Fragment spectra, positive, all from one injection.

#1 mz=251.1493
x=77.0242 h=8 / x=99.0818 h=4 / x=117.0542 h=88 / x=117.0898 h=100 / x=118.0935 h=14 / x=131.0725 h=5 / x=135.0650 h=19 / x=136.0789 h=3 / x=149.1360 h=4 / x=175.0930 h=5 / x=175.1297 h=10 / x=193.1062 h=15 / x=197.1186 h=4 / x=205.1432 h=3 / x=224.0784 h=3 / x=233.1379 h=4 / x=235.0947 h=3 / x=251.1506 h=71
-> C11H23O6+; most likely C11H22O6 as [M+H]+. No structure assigned. RT = 2.7 min.
Annotated peaks: 251.1506: C11H23O6+ precursor | 193.1062: C8H17O5+ (C3H6O lost) | 135.0650: C5H11O4+ | 117.0898: C6H13O2+ | 117.0542: C5H9O3+ | 77.0242: C2H5O3+

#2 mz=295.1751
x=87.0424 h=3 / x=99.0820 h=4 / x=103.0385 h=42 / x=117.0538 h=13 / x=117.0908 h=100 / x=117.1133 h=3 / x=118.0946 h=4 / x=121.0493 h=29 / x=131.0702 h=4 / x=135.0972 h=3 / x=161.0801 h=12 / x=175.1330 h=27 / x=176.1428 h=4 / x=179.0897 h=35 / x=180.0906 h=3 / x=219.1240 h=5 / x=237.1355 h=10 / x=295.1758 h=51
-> C13H27O7+; most likely C13H26O7 as [M+H]+. No structure assigned. RT = 2.9 min.
Annotated peaks: 295.1758: C13H27O7+ precursor | 219.1240: C10H19O5+ (C3H8O2 lost) | 175.1330: C9H19O3+ | 161.0801: C7H13O4+ | 121.0493: C4H9O4+ | 117.0908: C6H13O2+ | 117.0538: C5H9O3+ | 103.0385: C4H7O3+

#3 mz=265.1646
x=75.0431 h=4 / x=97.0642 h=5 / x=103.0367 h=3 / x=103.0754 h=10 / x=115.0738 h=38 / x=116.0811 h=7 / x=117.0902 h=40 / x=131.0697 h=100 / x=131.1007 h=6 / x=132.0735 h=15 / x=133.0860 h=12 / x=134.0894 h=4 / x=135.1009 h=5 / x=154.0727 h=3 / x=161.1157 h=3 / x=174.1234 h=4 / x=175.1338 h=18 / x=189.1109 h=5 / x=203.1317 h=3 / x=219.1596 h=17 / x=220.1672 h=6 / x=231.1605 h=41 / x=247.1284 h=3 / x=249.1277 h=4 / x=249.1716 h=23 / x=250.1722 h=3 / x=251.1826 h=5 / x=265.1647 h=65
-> Ion formula C12H25O6+; adduct and structure open. RT = 2.9 min.
Annotated peaks: 265.1647: C12H25O6+ precursor | 219.1596: C11H23O4+ (CH2O2 lost) | 189.1109: C9H17O4+ (C3H8O2 lost) | 175.1338: C9H19O3+ (C3H6O3 lost) | 135.1009: C6H15O3+ | 133.0860: C6H13O3+ | 131.0697: C6H11O3+ | 117.0902: C6H13O2+ | 103.0754: C5H11O2+ | 97.0642: C6H9O+ | 75.0431: C3H7O2+

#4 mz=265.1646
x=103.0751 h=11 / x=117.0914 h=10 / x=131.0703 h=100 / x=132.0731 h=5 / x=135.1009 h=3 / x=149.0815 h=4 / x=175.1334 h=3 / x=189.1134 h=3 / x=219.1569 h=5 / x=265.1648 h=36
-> Ion formula C12H25O6+; adduct and structure open. RT = 2.9 min.
Annotated peaks: 265.1648: C12H25O6+ precursor | 131.0703: C6H11O3+ | 117.0914: C6H13O2+ | 103.0751: C5H11O2+

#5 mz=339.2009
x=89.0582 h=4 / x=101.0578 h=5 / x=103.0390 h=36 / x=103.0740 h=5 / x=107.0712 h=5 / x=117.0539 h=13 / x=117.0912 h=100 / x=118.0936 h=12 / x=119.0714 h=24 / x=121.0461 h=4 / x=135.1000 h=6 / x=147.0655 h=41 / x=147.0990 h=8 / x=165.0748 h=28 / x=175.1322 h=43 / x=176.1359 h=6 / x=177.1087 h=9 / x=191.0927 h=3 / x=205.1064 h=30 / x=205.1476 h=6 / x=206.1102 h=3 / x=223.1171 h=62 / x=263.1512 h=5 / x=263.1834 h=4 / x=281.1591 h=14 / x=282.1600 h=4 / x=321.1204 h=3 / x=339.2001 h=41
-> C15H31O8+; most likely C15H30O8 as [M+H]+. No structure assigned. RT = 3.0 min.
Annotated peaks: 339.2001: C15H31O8+ precursor | 281.1591: C12H25O7+ (C3H6O lost) | 223.1171: C9H19O6+ | 205.1064: C9H17O5+ | 175.1322: C9H19O3+ | 165.0748: C6H13O5+ | 147.0655: C6H11O4+ | 119.0714: C5H11O3+ | 117.0912: C6H13O2+ | 117.0539: C5H9O3+ | 107.0712: C4H11O3+ | 103.0740: C5H11O2+ | 103.0390: C4H7O3+

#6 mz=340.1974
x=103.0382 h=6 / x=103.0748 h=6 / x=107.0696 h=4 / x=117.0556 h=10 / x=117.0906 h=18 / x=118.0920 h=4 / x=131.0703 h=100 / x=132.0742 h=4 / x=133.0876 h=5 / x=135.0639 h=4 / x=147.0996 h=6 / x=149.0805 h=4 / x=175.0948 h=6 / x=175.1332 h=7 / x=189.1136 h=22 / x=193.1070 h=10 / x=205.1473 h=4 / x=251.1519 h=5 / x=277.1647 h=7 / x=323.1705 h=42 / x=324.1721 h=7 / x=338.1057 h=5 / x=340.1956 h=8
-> Ion formula C14H30NO8+; adduct and structure open. RT = 3.2 min.
Annotated peaks: 340.1956: C14H30NO8+ precursor | 323.1705: C14H27O8+ (NH3 lost) | 277.1647: C13H25O6+ (CH5NO2 lost) | 193.1070: C8H17O5+ | 189.1136: C12H15NO+• | 175.1332: C9H19O3+ | 149.0805: C6H13O4+ | 131.0703: C6H11O3+ | 117.0906: C6H13O2+ | 117.0556: C5H9O3+ | 103.0748: C5H11O2+ | 103.0382: C4H7O3+

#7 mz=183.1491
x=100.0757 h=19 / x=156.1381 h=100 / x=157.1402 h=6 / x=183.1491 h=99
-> C10H19N2O+; most likely C10H18N2O as [M+H]+. No structure assigned. RT = 3.3 min.
Annotated peaks: 183.1491: C10H19N2O+ precursor | 156.1381: C9H18NO+ (HCN lost) | 100.0757: C5H10NO+ (C5H9N lost)

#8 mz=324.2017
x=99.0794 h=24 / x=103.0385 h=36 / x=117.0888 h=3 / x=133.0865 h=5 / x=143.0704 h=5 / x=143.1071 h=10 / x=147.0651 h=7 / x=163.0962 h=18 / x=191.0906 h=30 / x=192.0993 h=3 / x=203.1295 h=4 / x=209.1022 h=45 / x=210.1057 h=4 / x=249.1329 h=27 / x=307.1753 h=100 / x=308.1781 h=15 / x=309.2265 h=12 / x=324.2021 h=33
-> C14H30NO7+; most likely C14H26O7 as [M+NH4]+. No structure assigned. RT = 3.3 min.
Annotated peaks: 324.2021: C14H30NO7+ precursor | 307.1753: C14H27O7+ (NH3 lost) | 249.1329: C11H21O6+ (C3H9NO lost) | 209.1022: C8H17O6+ | 191.0906: C8H15O5+ | 163.0962: C7H15O4+ | 147.0651: C6H11O4+ | 143.1071: C8H15O2+ | 143.0704: C7H11O3+ | 133.0865: C6H13O3+ | 103.0385: C4H7O3+ | 99.0794: C6H11O+
Structure candidates for C14H26O7 [M+NH4]+, most likely first: 14% C=CCOCC(C)OCCOCCOCCOCC(=O)O (in silico) | 86% something else

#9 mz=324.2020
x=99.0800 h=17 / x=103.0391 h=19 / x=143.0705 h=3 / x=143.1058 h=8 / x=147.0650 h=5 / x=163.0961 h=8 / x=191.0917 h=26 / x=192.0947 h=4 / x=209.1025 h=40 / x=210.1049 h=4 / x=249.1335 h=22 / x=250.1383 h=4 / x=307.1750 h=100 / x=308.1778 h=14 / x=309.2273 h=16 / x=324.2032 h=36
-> C14H30NO7+; most likely C14H26O7 as [M+NH4]+. No structure assigned. RT = 3.3 min.
Annotated peaks: 324.2032: C14H30NO7+ precursor | 307.1750: C14H27O7+ (NH3 lost) | 249.1335: C11H21O6+ (C3H9NO lost) | 209.1025: C8H17O6+ | 191.0917: C8H15O5+ | 163.0961: C7H15O4+ | 147.0650: C6H11O4+ | 143.1058: C8H15O2+ | 103.0391: C4H7O3+ | 99.0800: C6H11O+
Structure candidates for C14H26O7 [M+NH4]+, most likely first: 14% C=CCOCC(C)OCCOCCOCCOCC(=O)O (in silico) | 86% something else

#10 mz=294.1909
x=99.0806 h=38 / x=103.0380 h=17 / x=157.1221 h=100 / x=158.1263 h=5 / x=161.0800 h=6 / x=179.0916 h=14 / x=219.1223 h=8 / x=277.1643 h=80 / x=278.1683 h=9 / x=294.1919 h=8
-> Ion formula C13H28NO6+; adduct and structure open. RT = 3.6 min.
Annotated peaks: 294.1919: C13H28NO6+ precursor | 277.1643: C13H25O6+ (NH3 lost) | 219.1223: C10H19O5+ (C3H9NO lost) | 179.0916: C7H15O5+ | 161.0800: C7H13O4+ | 157.1221: C9H17O2+ | 103.0380: C4H7O3+ | 99.0806: C6H11O+

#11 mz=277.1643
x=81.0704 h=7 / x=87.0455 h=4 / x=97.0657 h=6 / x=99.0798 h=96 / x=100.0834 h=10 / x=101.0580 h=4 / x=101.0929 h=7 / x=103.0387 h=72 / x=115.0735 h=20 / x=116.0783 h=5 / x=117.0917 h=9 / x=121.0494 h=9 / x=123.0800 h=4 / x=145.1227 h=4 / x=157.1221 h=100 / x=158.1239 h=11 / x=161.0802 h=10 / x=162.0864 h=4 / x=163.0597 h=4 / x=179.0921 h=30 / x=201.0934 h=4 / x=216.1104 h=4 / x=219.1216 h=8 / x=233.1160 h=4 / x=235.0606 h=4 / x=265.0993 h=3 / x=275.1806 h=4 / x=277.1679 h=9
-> C13H25O6+; most likely C13H24O6 as [M+H]+. No structure assigned. RT = 3.6 min.
Annotated peaks: 219.1216: C10H19O5+ (C3H6O lost) | 179.0921: C7H15O5+ (C6H10O lost) | 161.0802: C7H13O4+ | 157.1221: C9H17O2+ | 123.0800: C8H11O+ | 121.0494: C4H9O4+ | 117.0917: C6H13O2+ | 103.0387: C4H7O3+ | 99.0798: C6H11O+ | 97.0657: C6H9O+ | 81.0704: C6H9+

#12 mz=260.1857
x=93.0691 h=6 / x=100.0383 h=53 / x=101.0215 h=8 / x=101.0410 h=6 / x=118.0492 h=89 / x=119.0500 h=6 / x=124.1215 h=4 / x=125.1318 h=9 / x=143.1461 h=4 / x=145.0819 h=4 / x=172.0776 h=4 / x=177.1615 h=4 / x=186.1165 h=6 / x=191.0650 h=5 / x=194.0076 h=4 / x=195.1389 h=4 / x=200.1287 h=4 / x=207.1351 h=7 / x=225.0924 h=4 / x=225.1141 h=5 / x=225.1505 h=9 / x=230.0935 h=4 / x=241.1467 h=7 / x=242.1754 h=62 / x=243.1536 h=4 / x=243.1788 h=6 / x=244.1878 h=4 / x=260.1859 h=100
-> Ion formula C13H26NO4+; adduct and structure open. RT = 3.6 min.
Annotated peaks: 260.1859: C13H26NO4+ precursor | 242.1754: C13H24NO3+ (H2O lost) | 200.1287: C10H18NO3+ (C3H8O lost) | 195.1389: C12H19O2+ (CH7NO2 lost) | 125.1318: C9H17+ | 118.0492: C4H8NO3+ | 100.0383: C4H6NO2+ | 93.0691: C7H9+

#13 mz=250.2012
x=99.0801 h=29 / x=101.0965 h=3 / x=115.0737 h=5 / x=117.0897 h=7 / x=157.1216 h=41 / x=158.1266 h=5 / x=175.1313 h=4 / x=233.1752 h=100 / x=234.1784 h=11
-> C12H28NO4+; most likely C12H24O4 as [M+NH4]+. No structure assigned. RT = 3.7 min.
Annotated peaks: 233.1752: C12H25O4+ (NH3 lost) | 157.1216: C9H17O2+ (C3H11NO2 lost) | 117.0897: C6H13O2+ | 99.0801: C6H11O+

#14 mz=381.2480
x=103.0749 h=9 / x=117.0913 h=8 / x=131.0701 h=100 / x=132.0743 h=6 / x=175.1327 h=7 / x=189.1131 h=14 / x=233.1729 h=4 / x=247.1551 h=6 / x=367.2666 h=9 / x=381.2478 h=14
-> C18H37O8+; most likely C18H36O8 as [M+H]+. No structure assigned. Likely class: Organooxygen compounds. RT = 3.9 min.
Annotated peaks: 381.2478: C18H37O8+ precursor | 247.1551: C12H23O5+ | 189.1131: C9H17O4+ | 175.1327: C9H19O3+ | 131.0701: C6H11O3+ | 117.0913: C6H13O2+ | 103.0749: C5H11O2+
Structure candidates for C18H36O8 [M+H]+, most likely first: 15% CC(O)COC(C)COC(C)COC(C)COC(C)COC(C)C(=O)O (in silico) | 9% CC(O)COC(C)COC(C)COC(C)C(=O)OC(C)COC(C)CO | 4% CC(O)COC(C)COC(C)COC(C)COC(C)COCCC(=O)O | 72% something else

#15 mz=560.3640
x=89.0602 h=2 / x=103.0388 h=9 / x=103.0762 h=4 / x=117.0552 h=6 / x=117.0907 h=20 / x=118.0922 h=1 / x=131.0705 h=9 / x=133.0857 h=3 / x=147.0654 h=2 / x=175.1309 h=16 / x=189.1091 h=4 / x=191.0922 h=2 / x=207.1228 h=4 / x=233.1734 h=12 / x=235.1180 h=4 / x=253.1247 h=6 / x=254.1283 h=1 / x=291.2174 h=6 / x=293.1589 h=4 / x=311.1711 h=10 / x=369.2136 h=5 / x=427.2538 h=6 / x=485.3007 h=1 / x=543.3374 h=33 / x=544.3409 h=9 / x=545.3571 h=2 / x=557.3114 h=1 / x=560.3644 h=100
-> C25H54NO12+; most likely C25H50O12 as [M+NH4]+. No structure assigned. RT = 3.9 min.
Annotated peaks: 560.3644: C25H54NO12+ precursor | 543.3374: C25H51O12+ (NH3 lost) | 427.2538: C19H39O10+ | 369.2136: C16H33O9+ | 311.1711: C13H27O8+ | 293.1589: C13H25O7+ | 291.2174: C15H31O5+ | 235.1180: C10H19O6+ | 233.1734: C12H25O4+ | 207.1228: C9H19O5+ | 191.0922: C8H15O5+ | 147.0654: C6H11O4+ | 133.0857: C6H13O3+ | 131.0705: C6H11O3+ | 117.0907: C6H13O2+ | 117.0552: C5H9O3+ | 103.0762: C5H11O2+ | 103.0388: C4H7O3+ | 89.0602: C4H9O2+

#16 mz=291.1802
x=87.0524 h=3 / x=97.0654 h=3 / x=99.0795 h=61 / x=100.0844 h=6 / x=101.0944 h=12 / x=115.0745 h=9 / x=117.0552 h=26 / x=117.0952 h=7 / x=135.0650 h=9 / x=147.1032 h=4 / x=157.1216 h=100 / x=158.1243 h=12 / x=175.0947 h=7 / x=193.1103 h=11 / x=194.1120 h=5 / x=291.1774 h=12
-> Ion formula C14H27O6+; adduct and structure open. Another ion of the same compound would help confirm this. RT = 4.0 min.
Annotated peaks: 291.1774: C14H27O6+ precursor | 157.1216: C9H17O2+ | 135.0650: C5H11O4+ | 117.0552: C5H9O3+ | 115.0745: C6H11O2+ | 99.0795: C6H11O+

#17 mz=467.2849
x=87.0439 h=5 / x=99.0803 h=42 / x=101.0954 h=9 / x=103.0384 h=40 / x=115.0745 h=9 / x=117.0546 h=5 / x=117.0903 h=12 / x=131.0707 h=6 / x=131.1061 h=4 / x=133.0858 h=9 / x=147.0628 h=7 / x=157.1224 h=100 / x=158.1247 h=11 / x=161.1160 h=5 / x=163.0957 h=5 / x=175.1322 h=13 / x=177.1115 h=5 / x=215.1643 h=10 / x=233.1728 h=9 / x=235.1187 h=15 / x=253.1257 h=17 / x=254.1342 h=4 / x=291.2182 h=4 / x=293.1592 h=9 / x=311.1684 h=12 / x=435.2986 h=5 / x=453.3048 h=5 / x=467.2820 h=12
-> C22H43O10+; most likely C22H42O10 as [M+H]+. No structure assigned. Likely class: Carboxylic acids and derivatives. RT = 4.3 min.
Annotated peaks: 467.2820: C22H43O10+ precursor | 311.1684: C13H27O8+ | 293.1592: C13H25O7+ | 291.2182: C15H31O5+ | 235.1187: C10H19O6+ | 233.1728: C12H25O4+ | 215.1643: C12H23O3+ | 177.1115: C8H17O4+ | 175.1322: C9H19O3+ | 163.0957: C7H15O4+ | 161.1160: C8H17O3+ | 157.1224: C9H17O2+ | 133.0858: C6H13O3+ | 131.1061: C7H15O2+ | 131.0707: C6H11O3+ | 117.0903: C6H13O2+ | 117.0546: C5H9O3+ | 115.0745: C6H11O2+ | 103.0384: C4H7O3+ | 101.0954: C6H13O+ | 99.0803: C6H11O+ | 87.0439: C4H7O2+

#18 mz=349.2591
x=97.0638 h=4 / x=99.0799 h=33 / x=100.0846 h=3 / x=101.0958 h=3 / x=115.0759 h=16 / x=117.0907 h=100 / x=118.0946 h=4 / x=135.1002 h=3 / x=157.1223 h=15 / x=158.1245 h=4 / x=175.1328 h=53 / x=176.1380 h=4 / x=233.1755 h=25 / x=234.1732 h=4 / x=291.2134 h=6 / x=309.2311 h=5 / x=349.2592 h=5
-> Ion formula C18H37O6+; adduct and structure open. RT = 6.8 min.
Annotated peaks: 349.2592: C18H37O6+ precursor | 233.1755: C12H25O4+ | 175.1328: C9H19O3+ | 157.1223: C9H17O2+ | 117.0907: C6H13O2+ | 115.0759: C6H11O2+ | 99.0799: C6H11O+ | 97.0638: C6H9O+

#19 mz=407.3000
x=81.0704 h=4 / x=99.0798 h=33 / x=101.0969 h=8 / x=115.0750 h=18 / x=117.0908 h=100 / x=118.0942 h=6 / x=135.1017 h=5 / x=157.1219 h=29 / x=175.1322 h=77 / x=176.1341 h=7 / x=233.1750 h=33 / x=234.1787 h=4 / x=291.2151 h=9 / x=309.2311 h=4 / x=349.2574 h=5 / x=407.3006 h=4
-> Ion formula C21H43O7+; adduct and structure open. Likely class: Organooxygen compounds. RT = 7.2 min.
Annotated peaks: 407.3006: C21H43O7+ precursor | 349.2574: C18H37O6+ (C3H6O lost) | 291.2151: C15H31O5+ | 233.1750: C12H25O4+ | 175.1322: C9H19O3+ | 157.1219: C9H17O2+ | 135.1017: C6H15O3+ | 117.0908: C6H13O2+ | 115.0750: C6H11O2+ | 101.0969: C6H13O+ | 99.0798: C6H11O+
Structure candidates, most likely first: 7% PPG (7), CC(O)COC(C)COC(C)COC(C)COC(C)COC(C)COC(C)CO as [M+H-H2O]+ | 3% C=CCOCC(C)OCC(C)OCC(C)OCC(C)OCC(C)OCC(C)O as [M+H]+ | 90% something else

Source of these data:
Instrument: maXis
This injection: run type: blank
Title: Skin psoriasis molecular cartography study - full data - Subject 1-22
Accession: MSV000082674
